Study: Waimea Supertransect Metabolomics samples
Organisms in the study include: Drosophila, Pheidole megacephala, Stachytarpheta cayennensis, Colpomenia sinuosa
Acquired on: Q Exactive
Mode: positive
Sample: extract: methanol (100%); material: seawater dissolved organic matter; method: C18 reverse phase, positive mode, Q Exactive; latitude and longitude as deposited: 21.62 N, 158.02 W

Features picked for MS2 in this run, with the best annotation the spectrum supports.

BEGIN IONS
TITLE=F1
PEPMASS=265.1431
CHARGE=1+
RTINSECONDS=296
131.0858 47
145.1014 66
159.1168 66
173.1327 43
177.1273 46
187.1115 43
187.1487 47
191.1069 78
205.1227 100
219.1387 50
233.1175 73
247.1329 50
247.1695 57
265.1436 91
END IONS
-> Composition C15H21O4+; not identified further.
Peaks: m/z 131.0858 C10H11+; m/z 145.1014 C11H13+; m/z 159.1168 C12H15+; m/z 173.1327 C13H17+; m/z 177.1273 C12H17O+; m/z 187.1115 C13H15O+; m/z 187.1487 C14H19+; m/z 191.1069 C12H15O2+; m/z 205.1227 C13H17O2+; m/z 219.1387 C14H19O2+; m/z 233.1175 C14H17O3+; m/z 247.1329 C15H19O3+; m/z 265.1436 C15H21O4+ (precursor)

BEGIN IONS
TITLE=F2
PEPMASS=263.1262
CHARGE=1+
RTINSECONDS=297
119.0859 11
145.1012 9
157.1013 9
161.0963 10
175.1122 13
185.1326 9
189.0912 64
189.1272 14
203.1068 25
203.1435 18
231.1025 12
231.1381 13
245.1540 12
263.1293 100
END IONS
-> Composition C15H19O4+; not identified further.
Peaks: m/z 119.0859 C9H11+; m/z 145.1012 C11H13+; m/z 157.1013 C12H13+; m/z 161.0963 C11H13O+; m/z 175.1122 C12H15O+; m/z 185.1326 C14H17+; m/z 189.0912 C12H13O2+; m/z 189.1272 C13H17O+; m/z 203.1068 C13H15O2+; m/z 231.1025 C14H15O3+; m/z 263.1293 C15H19O4+ (precursor)

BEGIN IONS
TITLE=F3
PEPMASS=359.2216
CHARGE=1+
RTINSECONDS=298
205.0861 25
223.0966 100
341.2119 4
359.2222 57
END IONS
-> Composition C22H31O4+; not identified further.
Peaks: m/z 205.0861 C12H13O3+; m/z 223.0966 C12H15O4+; m/z 341.2119 C22H29O3+; m/z 359.2222 C22H31O4+ (precursor)

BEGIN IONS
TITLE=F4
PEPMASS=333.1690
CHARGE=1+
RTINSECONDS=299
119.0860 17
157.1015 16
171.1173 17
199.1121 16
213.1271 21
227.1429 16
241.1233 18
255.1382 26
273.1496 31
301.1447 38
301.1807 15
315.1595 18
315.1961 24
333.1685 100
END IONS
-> Unassigned.

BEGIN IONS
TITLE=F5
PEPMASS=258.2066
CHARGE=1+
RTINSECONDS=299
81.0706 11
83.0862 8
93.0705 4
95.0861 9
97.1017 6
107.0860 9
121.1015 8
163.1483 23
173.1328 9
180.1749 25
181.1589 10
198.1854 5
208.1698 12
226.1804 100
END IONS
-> Likely formula C14H27NO3 ([M+H]+, ion C14H28NO3+). Likely class: Fatty Acyls.
Chance of each structure for C14H27NO3 [M+H]+: COC(=O)CCCCCCCCCCCC(N)=O (in silico) (9%); 14-amino-14-oxotetradecanoic acid, NC(=O)CCCCCCCCCCCCC(=O)O (in silico) (3%); something else (88%)
Peaks: m/z 81.0706 C6H9+; m/z 83.0862 C6H11+; m/z 93.0705 C7H9+; m/z 95.0861 C7H11+; m/z 97.1017 C7H13+; m/z 107.0860 C8H11+; m/z 121.1015 C9H13+; m/z 163.1483 C12H19+; m/z 173.1328 C13H17+; m/z 180.1749 C12H22N+; m/z 181.1589 C12H21O+; m/z 198.1854 C12H24NO+; m/z 208.1698 C13H22NO+; m/z 226.1804 C13H24NO2+

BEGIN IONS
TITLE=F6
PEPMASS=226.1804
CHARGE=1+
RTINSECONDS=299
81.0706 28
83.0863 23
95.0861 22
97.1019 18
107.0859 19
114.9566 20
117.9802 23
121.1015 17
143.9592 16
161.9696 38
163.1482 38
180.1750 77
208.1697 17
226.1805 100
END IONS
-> Composition C13H24NO2+; not identified further.
Chance of each structure: 13-amino-13-oxotridecanoic acid, NC(=O)CCCCCCCCCCCC(=O)O as [M+H-H2O]+ (in silico) (9%); azacyclotetradecane-2,14-dione, O=C1CCCCCCCCCCCC(=O)N1 as [M+H]+ (5%); something else (86%)
Peaks: m/z 81.0706 C6H9+; m/z 83.0863 C6H11+; m/z 95.0861 C7H11+; m/z 97.1019 C7H13+; m/z 107.0859 C8H11+; m/z 121.1015 C9H13+; m/z 163.1482 C12H19+; m/z 180.1750 C12H22N+; m/z 208.1697 C13H22NO+; m/z 226.1805 C13H24NO2+ (precursor)

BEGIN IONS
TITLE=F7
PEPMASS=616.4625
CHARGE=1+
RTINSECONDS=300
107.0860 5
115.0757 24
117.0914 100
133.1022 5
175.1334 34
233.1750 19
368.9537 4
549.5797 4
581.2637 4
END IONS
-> [M+NH4]+ of C30H62O11: PPG (10), CC(O)COC(C)COC(C)COC(C)COC(C)COC(C)COC(C)COC(C)COC(C)COC(C)CO, or an isomer much like it. Likely class: Organooxygen compounds.
Chance of each structure for C30H62O11 [M+NH4]+: PPG (10), CC(O)COC(C)COC(C)COC(C)COC(C)COC(C)COC(C)COC(C)COC(C)COC(C)CO (40%); CC(O)COC(C)COC(C)COC(C)COC(C)COCC(C)OCC(C)OCC(C)OCC(C)OCC(C)O (10%); something else (50%)
Peaks: m/z 107.0860 C8H11+; m/z 115.0757 C6H11O2+; m/z 117.0914 C6H13O2+; m/z 133.1022 C10H13+; m/z 175.1334 C9H19O3+; m/z 233.1750 C12H25O4+

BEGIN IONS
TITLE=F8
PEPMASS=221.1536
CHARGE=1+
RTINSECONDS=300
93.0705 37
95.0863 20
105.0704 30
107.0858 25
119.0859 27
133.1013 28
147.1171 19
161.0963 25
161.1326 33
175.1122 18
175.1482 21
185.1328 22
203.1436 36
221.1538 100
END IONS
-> Composition C14H21O2+; not identified further.
Peaks: m/z 93.0705 C7H9+; m/z 95.0863 C7H11+; m/z 105.0704 C8H9+; m/z 107.0858 C8H11+; m/z 119.0859 C9H11+; m/z 133.1013 C10H13+; m/z 147.1171 C11H15+; m/z 161.0963 C11H13O+; m/z 161.1326 C12H17+; m/z 175.1122 C12H15O+; m/z 175.1482 C13H19+; m/z 185.1328 C14H17+; m/z 203.1436 C14H19O+; m/z 221.1538 C14H21O2+ (precursor)

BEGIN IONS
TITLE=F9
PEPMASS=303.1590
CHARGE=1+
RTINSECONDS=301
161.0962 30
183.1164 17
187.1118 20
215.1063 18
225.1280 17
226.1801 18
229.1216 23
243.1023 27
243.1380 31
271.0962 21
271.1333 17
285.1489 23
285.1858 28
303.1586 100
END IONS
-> Composition C18H23O4+; not identified further.
Peaks: m/z 161.0962 C11H13O+; m/z 187.1118 C13H15O+; m/z 225.1280 C16H17O+; m/z 243.1023 C15H15O3+; m/z 243.1380 C16H19O2+; m/z 271.1333 C17H19O3+; m/z 285.1489 C18H21O3+; m/z 303.1586 C18H23O4+ (precursor)

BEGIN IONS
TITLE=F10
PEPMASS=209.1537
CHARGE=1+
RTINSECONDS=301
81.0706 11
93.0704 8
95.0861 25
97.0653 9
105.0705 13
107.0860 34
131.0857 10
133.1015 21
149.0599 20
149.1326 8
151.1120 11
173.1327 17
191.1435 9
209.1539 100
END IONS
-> Composition C13H21O2+; not identified further.
Peaks: m/z 81.0706 C6H9+; m/z 93.0704 C7H9+; m/z 95.0861 C7H11+; m/z 97.0653 C6H9O+; m/z 105.0705 C8H9+; m/z 107.0860 C8H11+; m/z 131.0857 C10H11+; m/z 133.1015 C10H13+; m/z 149.1326 C11H17+; m/z 151.1120 C10H15O+; m/z 173.1327 C13H17+; m/z 191.1435 C13H19O+; m/z 209.1539 C13H21O2+ (precursor)

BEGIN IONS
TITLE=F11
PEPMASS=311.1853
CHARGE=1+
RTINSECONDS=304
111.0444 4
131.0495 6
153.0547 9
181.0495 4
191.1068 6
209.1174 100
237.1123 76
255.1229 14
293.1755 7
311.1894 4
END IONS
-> Tentative composition C17H27O5+.
Peaks: m/z 111.0444 C6H7O2+; m/z 131.0495 C9H7O+; m/z 153.0547 C8H9O3+; m/z 181.0495 C9H9O4+; m/z 191.1068 C12H15O2+; m/z 209.1174 C12H17O3+; m/z 237.1123 C13H17O4+; m/z 255.1229 C13H19O5+; m/z 293.1755 C17H25O4+; m/z 311.1894 C17H27O5+ (precursor)

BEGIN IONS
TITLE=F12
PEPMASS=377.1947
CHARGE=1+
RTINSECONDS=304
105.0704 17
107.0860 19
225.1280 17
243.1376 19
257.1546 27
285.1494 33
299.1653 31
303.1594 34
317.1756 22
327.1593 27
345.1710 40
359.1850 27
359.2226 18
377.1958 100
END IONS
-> Composition C21H29O6+; not identified further.
Peaks: m/z 105.0704 C8H9+; m/z 107.0860 C8H11+; m/z 225.1280 C16H17O+; m/z 243.1376 C16H19O2+; m/z 257.1546 C17H21O2+; m/z 285.1494 C18H21O3+; m/z 299.1653 C19H23O3+; m/z 303.1594 C18H23O4+; m/z 317.1756 C19H25O4+; m/z 327.1593 C20H23O4+; m/z 345.1710 C20H25O5+; m/z 359.1850 C21H27O5+; m/z 377.1958 C21H29O6+ (precursor)

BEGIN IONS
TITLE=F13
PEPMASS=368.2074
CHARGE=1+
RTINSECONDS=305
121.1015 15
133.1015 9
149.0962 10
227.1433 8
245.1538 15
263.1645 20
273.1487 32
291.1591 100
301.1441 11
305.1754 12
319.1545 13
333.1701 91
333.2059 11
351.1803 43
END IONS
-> Likely formula C19H26O6 ([M+NH4]+, ion C19H30NO6+).
Peaks: m/z 121.1015 C9H13+; m/z 133.1015 C10H13+; m/z 149.0962 C10H13O+; m/z 227.1433 C16H19O+; m/z 245.1538 C16H21O2+; m/z 263.1645 C16H23O3+; m/z 273.1487 C17H21O3+; m/z 291.1591 C17H23O4+; m/z 301.1441 C18H21O4+; m/z 305.1754 C18H25O4+; m/z 319.1545 C18H23O5+; m/z 333.1701 C19H25O5+; m/z 351.1803 C19H27O6+

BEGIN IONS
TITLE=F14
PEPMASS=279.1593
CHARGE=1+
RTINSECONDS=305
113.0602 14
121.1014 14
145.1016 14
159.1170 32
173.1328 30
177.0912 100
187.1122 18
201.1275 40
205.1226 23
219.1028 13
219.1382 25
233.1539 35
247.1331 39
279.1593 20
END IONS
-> Composition C16H23O4+; not identified further.
Peaks: m/z 113.0602 C6H9O2+; m/z 121.1014 C9H13+; m/z 145.1016 C11H13+; m/z 159.1170 C12H15+; m/z 173.1328 C13H17+; m/z 177.0912 C11H13O2+; m/z 187.1122 C13H15O+; m/z 201.1275 C14H17O+; m/z 205.1226 C13H17O2+; m/z 219.1028 C13H15O3+; m/z 219.1382 C14H19O2+; m/z 233.1539 C15H21O2+; m/z 247.1331 C15H19O3+; m/z 279.1593 C16H23O4+ (precursor)

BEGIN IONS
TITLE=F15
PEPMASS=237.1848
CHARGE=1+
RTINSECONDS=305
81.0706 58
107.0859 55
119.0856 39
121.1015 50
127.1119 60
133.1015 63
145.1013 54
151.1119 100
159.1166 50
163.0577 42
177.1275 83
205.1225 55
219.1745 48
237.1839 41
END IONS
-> Composition C15H25O2+; not identified further.
Peaks: m/z 81.0706 C6H9+; m/z 107.0859 C8H11+; m/z 119.0856 C9H11+; m/z 121.1015 C9H13+; m/z 127.1119 C8H15O+; m/z 133.1015 C10H13+; m/z 151.1119 C10H15O+; m/z 159.1166 C12H15+; m/z 177.1275 C12H17O+; m/z 219.1745 C15H23O+; m/z 237.1839 C15H25O2+ (precursor)

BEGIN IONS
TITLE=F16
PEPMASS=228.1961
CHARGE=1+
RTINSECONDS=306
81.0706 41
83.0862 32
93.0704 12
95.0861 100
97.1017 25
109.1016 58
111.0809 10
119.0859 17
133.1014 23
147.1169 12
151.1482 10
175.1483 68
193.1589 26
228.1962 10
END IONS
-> Composition C13H26NO2+; not identified further.
Peaks: m/z 81.0706 C6H9+; m/z 83.0862 C6H11+; m/z 93.0704 C7H9+; m/z 95.0861 C7H11+; m/z 97.1017 C7H13+; m/z 109.1016 C8H13+; m/z 111.0809 C7H11O+; m/z 119.0859 C9H11+; m/z 133.1014 C10H13+; m/z 147.1169 C11H15+; m/z 151.1482 C11H19+; m/z 175.1483 C13H19+; m/z 193.1589 C13H21O+; m/z 228.1962 C13H26NO2+ (precursor)

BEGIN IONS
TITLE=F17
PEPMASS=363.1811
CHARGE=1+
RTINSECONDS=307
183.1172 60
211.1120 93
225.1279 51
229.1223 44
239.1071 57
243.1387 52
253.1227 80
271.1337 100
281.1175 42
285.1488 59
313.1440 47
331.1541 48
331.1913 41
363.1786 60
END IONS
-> No annotation.

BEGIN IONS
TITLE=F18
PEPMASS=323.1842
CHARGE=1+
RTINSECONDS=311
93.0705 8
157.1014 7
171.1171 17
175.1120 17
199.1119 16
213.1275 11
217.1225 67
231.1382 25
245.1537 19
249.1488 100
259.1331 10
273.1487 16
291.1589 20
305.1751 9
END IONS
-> Composition C18H27O5+; not identified further.
Peaks: m/z 93.0705 C7H9+; m/z 157.1014 C12H13+; m/z 171.1171 C13H15+; m/z 175.1120 C12H15O+; m/z 213.1275 C15H17O+; m/z 217.1225 C14H17O2+; m/z 231.1382 C15H19O2+; m/z 245.1537 C16H21O2+; m/z 249.1488 C15H21O3+; m/z 259.1331 C16H19O3+; m/z 273.1487 C17H21O3+; m/z 291.1589 C17H23O4+; m/z 305.1751 C18H25O4+

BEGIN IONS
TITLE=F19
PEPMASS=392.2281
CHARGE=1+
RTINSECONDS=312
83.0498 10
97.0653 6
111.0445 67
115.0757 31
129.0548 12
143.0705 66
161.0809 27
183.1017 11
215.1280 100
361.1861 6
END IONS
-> Likely formula C18H30O8 ([M+NH4]+, ion C18H34NO8+).
Chance of each structure for C18H30O8 [M+NH4]+: COC(=O)CCCCC(=O)OCCCCOC(=O)CCCCC(=O)OC (31%); something else (69%)
Peaks: m/z 83.0498 C5H7O+; m/z 97.0653 C6H9O+; m/z 111.0445 C6H7O2+; m/z 115.0757 C6H11O2+; m/z 129.0548 C6H9O3+; m/z 143.0705 C7H11O3+; m/z 161.0809 C7H13O4+; m/z 183.1017 C10H15O3+; m/z 215.1280 C11H19O4+; m/z 361.1861 C17H29O8+

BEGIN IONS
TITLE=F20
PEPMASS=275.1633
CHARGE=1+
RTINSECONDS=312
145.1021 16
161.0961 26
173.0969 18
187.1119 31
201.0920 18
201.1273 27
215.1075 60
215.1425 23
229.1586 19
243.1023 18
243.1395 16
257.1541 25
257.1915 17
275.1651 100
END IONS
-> Composition C17H23O3+; not identified further.
Peaks: m/z 145.1021 C11H13+; m/z 161.0961 C11H13O+; m/z 173.0969 C12H13O+; m/z 187.1119 C13H15O+; m/z 201.0920 C13H13O2+; m/z 201.1273 C14H17O+; m/z 215.1075 C14H15O2+; m/z 229.1586 C16H21O+; m/z 243.1395 C16H19O2+; m/z 257.1541 C17H21O2+; m/z 275.1651 C17H23O3+ (precursor)

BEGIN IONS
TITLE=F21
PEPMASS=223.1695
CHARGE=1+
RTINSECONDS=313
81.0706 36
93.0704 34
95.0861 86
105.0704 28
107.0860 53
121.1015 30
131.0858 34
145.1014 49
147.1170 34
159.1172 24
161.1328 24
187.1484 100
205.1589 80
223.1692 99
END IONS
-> Likely formula C14H22O2 ([M+H]+, ion C14H23O2+).
Peaks: m/z 81.0706 C6H9+; m/z 93.0704 C7H9+; m/z 95.0861 C7H11+; m/z 105.0704 C8H9+; m/z 107.0860 C8H11+; m/z 121.1015 C9H13+; m/z 145.1014 C11H13+; m/z 147.1170 C11H15+; m/z 159.1172 C12H15+; m/z 161.1328 C12H17+; m/z 187.1484 C14H19+; m/z 205.1589 C14H21O+; m/z 223.1692 C14H23O2+ (precursor)

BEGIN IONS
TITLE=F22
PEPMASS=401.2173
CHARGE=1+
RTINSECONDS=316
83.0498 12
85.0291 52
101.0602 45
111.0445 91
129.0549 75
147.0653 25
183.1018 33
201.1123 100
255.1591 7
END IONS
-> Composition C20H33O8+; not identified further. Likely class: Carboxylic acids and derivatives.
Peaks: m/z 83.0498 C5H7O+; m/z 85.0291 C4H5O2+; m/z 101.0602 C5H9O2+; m/z 111.0445 C6H7O2+; m/z 129.0549 C6H9O3+; m/z 147.0653 C6H11O4+; m/z 183.1018 C10H15O3+; m/z 201.1123 C10H17O4+; m/z 255.1591 C14H23O4+

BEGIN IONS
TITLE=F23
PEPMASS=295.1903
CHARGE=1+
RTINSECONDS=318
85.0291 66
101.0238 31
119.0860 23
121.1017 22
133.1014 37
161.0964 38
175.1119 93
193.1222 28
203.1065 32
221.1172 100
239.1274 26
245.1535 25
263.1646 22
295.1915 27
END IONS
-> Likely formula C17H26O4 ([M+H]+, ion C17H27O4+).
Peaks: m/z 85.0291 C4H5O2+; m/z 101.0238 C4H5O3+; m/z 119.0860 C9H11+; m/z 121.1017 C9H13+; m/z 133.1014 C10H13+; m/z 161.0964 C11H13O+; m/z 175.1119 C12H15O+; m/z 193.1222 C12H17O2+; m/z 221.1172 C13H17O3+; m/z 245.1535 C16H21O2+; m/z 263.1646 C16H23O3+; m/z 295.1915 C17H27O4+ (precursor)

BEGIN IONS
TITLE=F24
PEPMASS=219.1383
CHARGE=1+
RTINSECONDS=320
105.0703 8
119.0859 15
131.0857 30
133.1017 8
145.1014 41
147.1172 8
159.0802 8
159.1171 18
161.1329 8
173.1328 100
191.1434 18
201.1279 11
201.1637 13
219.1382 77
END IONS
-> Composition C14H19O2+; not identified further.
Peaks: m/z 105.0703 C8H9+; m/z 119.0859 C9H11+; m/z 131.0857 C10H11+; m/z 133.1017 C10H13+; m/z 145.1014 C11H13+; m/z 147.1172 C11H15+; m/z 159.0802 C11H11O+; m/z 159.1171 C12H15+; m/z 161.1329 C12H17+; m/z 173.1328 C13H17+; m/z 191.1434 C13H19O+; m/z 201.1279 C14H17O+; m/z 219.1382 C14H19O2+ (precursor)

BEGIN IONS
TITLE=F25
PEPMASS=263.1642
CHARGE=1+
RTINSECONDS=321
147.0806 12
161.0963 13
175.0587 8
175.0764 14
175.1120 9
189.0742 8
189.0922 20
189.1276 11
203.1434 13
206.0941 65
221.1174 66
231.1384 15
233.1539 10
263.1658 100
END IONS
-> Composition C16H23O3+; not identified further.
Peaks: m/z 147.0806 C10H11O+; m/z 161.0963 C11H13O+; m/z 175.0764 C11H11O2+; m/z 175.1120 C12H15O+; m/z 189.0922 C12H13O2+; m/z 189.1276 C13H17O+; m/z 203.1434 C14H19O+; m/z 206.0941 C12H14O3+•; m/z 221.1174 C13H17O3+; m/z 231.1384 C15H19O2+; m/z 233.1539 C15H21O2+; m/z 263.1658 C16H23O3+ (precursor)

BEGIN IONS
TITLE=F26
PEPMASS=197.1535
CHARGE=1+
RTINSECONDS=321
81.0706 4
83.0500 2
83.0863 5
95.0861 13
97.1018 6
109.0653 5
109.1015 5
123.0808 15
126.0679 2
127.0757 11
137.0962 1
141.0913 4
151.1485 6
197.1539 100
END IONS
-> Likely formula C12H20O2 ([M+H]+, ion C12H21O2+).
Chance of each structure for C12H20O2 [M+H]+: 3,4,5-Trimethyl-5-pentyl-5H-furan-2-one, CCCCCC1(C)OC(=O)C(C)=C1C (9%); 2-hexyl-2,5-dimethylfuran-3-one, CCCCCCC1(C)OC(C)=CC1=O (4%); 4-hexyl-5,5-dimethylfuran-2-one, CCCCCCC1=CC(=O)OC1(C)C (3%); something else (84%)
Peaks: m/z 81.0706 C6H9+; m/z 83.0500 C5H7O+; m/z 83.0863 C6H11+; m/z 95.0861 C7H11+; m/z 97.1018 C7H13+; m/z 109.0653 C7H9O+; m/z 109.1015 C8H13+; m/z 123.0808 C8H11O+; m/z 127.0757 C7H11O2+; m/z 137.0962 C9H13O+; m/z 141.0913 C8H13O2+; m/z 151.1485 C11H19+; m/z 197.1539 C12H21O2+ (precursor)

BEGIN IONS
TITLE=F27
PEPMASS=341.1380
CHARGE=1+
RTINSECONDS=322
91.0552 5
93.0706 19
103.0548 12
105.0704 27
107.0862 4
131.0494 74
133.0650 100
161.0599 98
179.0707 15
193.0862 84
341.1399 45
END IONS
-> Composition C20H21O5+; not identified further.
Chance of each structure for C20H22O6 [M+H-H2O]+: COc1cc(C=CCOC(=O)C=CC2C=CC(O)=CC2)cc(OC)c1O (5%); COC(=O)C1=COC(O)C2C1CC(OC(=O)C=Cc1ccccc1)C2C (in silico) (5%); something else (90%)
Peaks: m/z 91.0552 C7H7+; m/z 93.0706 C7H9+; m/z 103.0548 C8H7+; m/z 105.0704 C8H9+; m/z 107.0862 C8H11+; m/z 131.0494 C9H7O+; m/z 133.0650 C9H9O+; m/z 161.0599 C10H9O2+; m/z 179.0707 C10H11O3+; m/z 193.0862 C11H13O3+; m/z 341.1399 C20H21O5+ (precursor)

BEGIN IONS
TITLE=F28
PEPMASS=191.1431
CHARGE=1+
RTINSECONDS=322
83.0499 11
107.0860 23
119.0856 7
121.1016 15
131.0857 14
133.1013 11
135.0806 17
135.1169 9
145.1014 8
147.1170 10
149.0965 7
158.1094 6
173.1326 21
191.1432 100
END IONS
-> Composition C13H19O+; not identified further. Possibly an in-source product of F24.
Peaks: m/z 83.0499 C5H7O+; m/z 107.0860 C8H11+; m/z 119.0856 C9H11+; m/z 121.1016 C9H13+; m/z 131.0857 C10H11+; m/z 133.1013 C10H13+; m/z 135.0806 C9H11O+; m/z 135.1169 C10H15+; m/z 145.1014 C11H13+; m/z 147.1170 C11H15+; m/z 149.0965 C10H13O+; m/z 158.1094 C12H14+•; m/z 173.1326 C13H17+; m/z 191.1432 C13H19O+ (precursor)

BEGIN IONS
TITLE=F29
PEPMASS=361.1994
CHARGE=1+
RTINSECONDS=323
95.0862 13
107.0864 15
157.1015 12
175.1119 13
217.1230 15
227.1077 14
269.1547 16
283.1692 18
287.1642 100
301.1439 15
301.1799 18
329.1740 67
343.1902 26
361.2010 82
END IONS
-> Composition C21H29O5+; not identified further.
Peaks: m/z 95.0862 C7H11+; m/z 107.0864 C8H11+; m/z 157.1015 C12H13+; m/z 175.1119 C12H15O+; m/z 217.1230 C14H17O2+; m/z 227.1077 C15H15O2+; m/z 269.1547 C18H21O2+; m/z 283.1692 C19H23O2+; m/z 287.1642 C18H23O3+; m/z 301.1439 C18H21O4+; m/z 301.1799 C19H25O3+; m/z 343.1902 C21H27O4+; m/z 361.2010 C21H29O5+ (precursor)

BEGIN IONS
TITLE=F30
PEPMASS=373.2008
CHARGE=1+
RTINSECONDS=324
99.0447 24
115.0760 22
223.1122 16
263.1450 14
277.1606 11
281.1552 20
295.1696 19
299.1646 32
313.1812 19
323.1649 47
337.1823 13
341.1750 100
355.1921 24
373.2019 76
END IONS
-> Composition C22H29O5+; not identified further.
Peaks: m/z 99.0447 C5H7O2+; m/z 115.0760 C6H11O2+; m/z 223.1122 C16H15O+; m/z 263.1450 C19H19O+; m/z 277.1606 C20H21O+; m/z 281.1552 C19H21O2+; m/z 295.1696 C20H23O2+; m/z 299.1646 C19H23O3+; m/z 313.1812 C20H25O3+; m/z 323.1649 C21H23O3+; m/z 337.1823 C22H25O3+; m/z 341.1750 C21H25O4+; m/z 355.1921 C22H27O4+; m/z 373.2019 C22H29O5+ (precursor)

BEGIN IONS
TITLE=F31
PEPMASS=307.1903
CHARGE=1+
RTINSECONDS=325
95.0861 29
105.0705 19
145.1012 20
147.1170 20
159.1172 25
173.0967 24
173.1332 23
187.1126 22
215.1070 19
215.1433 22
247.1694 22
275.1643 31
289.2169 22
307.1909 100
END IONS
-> Composition C18H27O4+; not identified further.
Peaks: m/z 95.0861 C7H11+; m/z 105.0705 C8H9+; m/z 145.1012 C11H13+; m/z 147.1170 C11H15+; m/z 159.1172 C12H15+; m/z 173.0967 C12H13O+; m/z 173.1332 C13H17+; m/z 187.1126 C13H15O+; m/z 215.1433 C15H19O+; m/z 247.1694 C16H23O2+; m/z 275.1643 C17H23O3+; m/z 307.1909 C18H27O4+ (precursor)

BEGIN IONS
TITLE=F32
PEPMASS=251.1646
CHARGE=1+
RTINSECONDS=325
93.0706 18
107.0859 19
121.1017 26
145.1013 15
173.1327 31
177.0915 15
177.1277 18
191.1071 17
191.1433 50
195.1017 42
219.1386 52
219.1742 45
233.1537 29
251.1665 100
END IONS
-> Likely formula C15H22O3 ([M+H]+, ion C15H23O3+).
Peaks: m/z 93.0706 C7H9+; m/z 107.0859 C8H11+; m/z 121.1017 C9H13+; m/z 145.1013 C11H13+; m/z 173.1327 C13H17+; m/z 177.0915 C11H13O2+; m/z 177.1277 C12H17O+; m/z 191.1071 C12H15O2+; m/z 191.1433 C13H19O+; m/z 195.1017 C11H15O3+; m/z 219.1386 C14H19O2+; m/z 233.1537 C15H21O2+; m/z 251.1665 C15H23O3+ (precursor)

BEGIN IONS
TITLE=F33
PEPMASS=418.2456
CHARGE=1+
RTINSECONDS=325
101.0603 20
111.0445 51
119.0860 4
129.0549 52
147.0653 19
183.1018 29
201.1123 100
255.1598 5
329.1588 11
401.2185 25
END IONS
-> Composition C20H36NO8+; not identified further.
Peaks: m/z 101.0603 C5H9O2+; m/z 111.0445 C6H7O2+; m/z 119.0860 C9H11+; m/z 129.0549 C6H9O3+; m/z 147.0653 C6H11O4+; m/z 183.1018 C10H15O3+; m/z 201.1123 C10H17O4+; m/z 255.1598 C14H23O4+; m/z 401.2185 C20H33O8+
